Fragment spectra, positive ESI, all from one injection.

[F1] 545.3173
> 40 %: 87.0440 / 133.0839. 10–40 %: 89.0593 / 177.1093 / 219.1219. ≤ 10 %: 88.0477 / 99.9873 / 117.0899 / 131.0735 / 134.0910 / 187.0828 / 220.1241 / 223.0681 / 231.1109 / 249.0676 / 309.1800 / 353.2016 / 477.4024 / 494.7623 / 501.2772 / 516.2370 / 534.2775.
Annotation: The ion is C24H49O13+. Estimated probability 0.98. It comes off at 3.3 min.
Peak formulas, by exact mass: 219.1219 = C10H19O5+; 117.0899 = C6H13O2+; 89.0593 = C4H9O2+; 87.0440 = C4H7O2+

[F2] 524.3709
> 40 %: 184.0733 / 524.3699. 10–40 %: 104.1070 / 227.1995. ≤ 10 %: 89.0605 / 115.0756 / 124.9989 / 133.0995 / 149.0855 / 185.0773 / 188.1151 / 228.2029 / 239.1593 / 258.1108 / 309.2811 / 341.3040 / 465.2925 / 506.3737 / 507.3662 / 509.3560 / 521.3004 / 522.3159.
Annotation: [M+H]+ of C26H54NO7P. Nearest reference: LPC 18:0; the fit is partial. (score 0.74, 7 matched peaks). It comes off at 6.5 min.
Peak formulas, by exact mass: 524.3699 = precursor; 341.3040 = C21H41O3+; 184.0733 = C5H15NO4P+; 124.9989 = C2H6O4P+; 104.1070 = C5H14NO+

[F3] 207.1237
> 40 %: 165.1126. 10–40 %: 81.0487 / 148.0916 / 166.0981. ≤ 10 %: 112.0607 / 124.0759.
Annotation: Ion C10H15N4O+, likely [M+H]+ of C10H14N4O; structure open. Estimated probability 0.95. It comes off at 9.4 min.
Peak formulas, by exact mass: 166.0981 = C8H12N3O+ (loss of C2H3N); 165.1126 = C8H13N4+ (loss of C2H2O); 124.0759 = C7H10NO+ (loss of C3H5N3)

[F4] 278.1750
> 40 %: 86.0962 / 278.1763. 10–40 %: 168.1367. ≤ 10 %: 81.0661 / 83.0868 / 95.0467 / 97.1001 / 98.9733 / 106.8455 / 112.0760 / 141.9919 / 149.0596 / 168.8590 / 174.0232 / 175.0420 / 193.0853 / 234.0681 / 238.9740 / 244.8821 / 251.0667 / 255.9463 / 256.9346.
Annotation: Ion C16H24NO3+, likely [M+H]+ of C16H23NO3; structure open. Estimated probability 0.93. It comes off at 4.0 min.
Peak formulas, by exact mass: 278.1763 = precursor; 193.0853 = C11H13O3+ (loss of C5H11N); 149.0596 = C9H9O2+; 112.0760 = C6H10NO+; 97.1001 = C7H13+; 86.0962 = C5H12N+

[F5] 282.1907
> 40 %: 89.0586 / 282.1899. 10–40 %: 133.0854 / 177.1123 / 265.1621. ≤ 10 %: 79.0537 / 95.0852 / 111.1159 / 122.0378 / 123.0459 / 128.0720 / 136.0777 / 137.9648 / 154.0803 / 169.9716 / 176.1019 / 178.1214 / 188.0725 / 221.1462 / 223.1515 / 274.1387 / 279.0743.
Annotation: The ion is C12H28NO6+. Estimated probability 0.94. It comes off at 2.6 min.
Peak formulas, by exact mass: 282.1899 = precursor; 178.1214 = C11H16NO+; 177.1123 = C8H17O4+; 133.0854 = C6H13O3+; 111.1159 = C8H15+; 95.0852 = C7H11+; 89.0586 = C4H9O2+; 79.0537 = C6H7+

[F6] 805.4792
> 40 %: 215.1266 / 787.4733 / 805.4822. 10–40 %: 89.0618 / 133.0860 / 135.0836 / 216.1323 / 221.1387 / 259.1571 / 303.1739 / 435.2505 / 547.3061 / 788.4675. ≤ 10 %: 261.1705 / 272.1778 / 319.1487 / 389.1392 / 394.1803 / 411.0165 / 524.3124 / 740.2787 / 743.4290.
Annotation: The ion is C37H73O18+. Another ion of the same compound would help confirm this. Estimated probability 0.90. It comes off at 4.2 min.
Peak formulas, by exact mass: 805.4822 = precursor; 435.2505 = C28H35O4+; 389.1392 = C24H21O5+; 319.1487 = C25H19+; 303.1739 = C22H23O+; 261.1705 = C13H25O5+; 221.1387 = C10H21O5+; 215.1266 = C11H19O4+; 133.0860 = C6H13O3+

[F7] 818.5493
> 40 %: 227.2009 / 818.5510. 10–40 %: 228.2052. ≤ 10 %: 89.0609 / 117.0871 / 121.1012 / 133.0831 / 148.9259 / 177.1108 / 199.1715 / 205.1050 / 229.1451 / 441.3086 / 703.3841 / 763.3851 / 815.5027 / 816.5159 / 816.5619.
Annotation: Ion C39H80NO16+, likely [M+NH4]+ of C39H76O16; structure open. Estimated probability 0.90. It comes off at 6.6 min.
Peak formulas, by exact mass: 818.5510 = precursor; 227.2009 = C14H27O2+; 177.1108 = C8H17O4+; 121.1012 = C9H13+
Candidates for C39H76O16 [M+NH4]+, with the chance of each: CCCCCCCCCCCC(=O)OCCOCCOCCOCCOCCOCCOCCOCCOCCOCCOCCOCCOCC(=O)OC: 30%; CCCCCCCCCCCC(=O)OCCOCCOCCOCCOCCOCCOCCOCCOCCOCCOCCOCCOCCC(=O)O: 23%; other: 47%

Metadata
Species: Homo sapiens
MS platform: maXis
Study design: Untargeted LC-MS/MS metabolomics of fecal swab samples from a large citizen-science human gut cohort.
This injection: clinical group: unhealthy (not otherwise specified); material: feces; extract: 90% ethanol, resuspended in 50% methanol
Project: AmericanGut3K dataset
Keywords: Fecal
Accession: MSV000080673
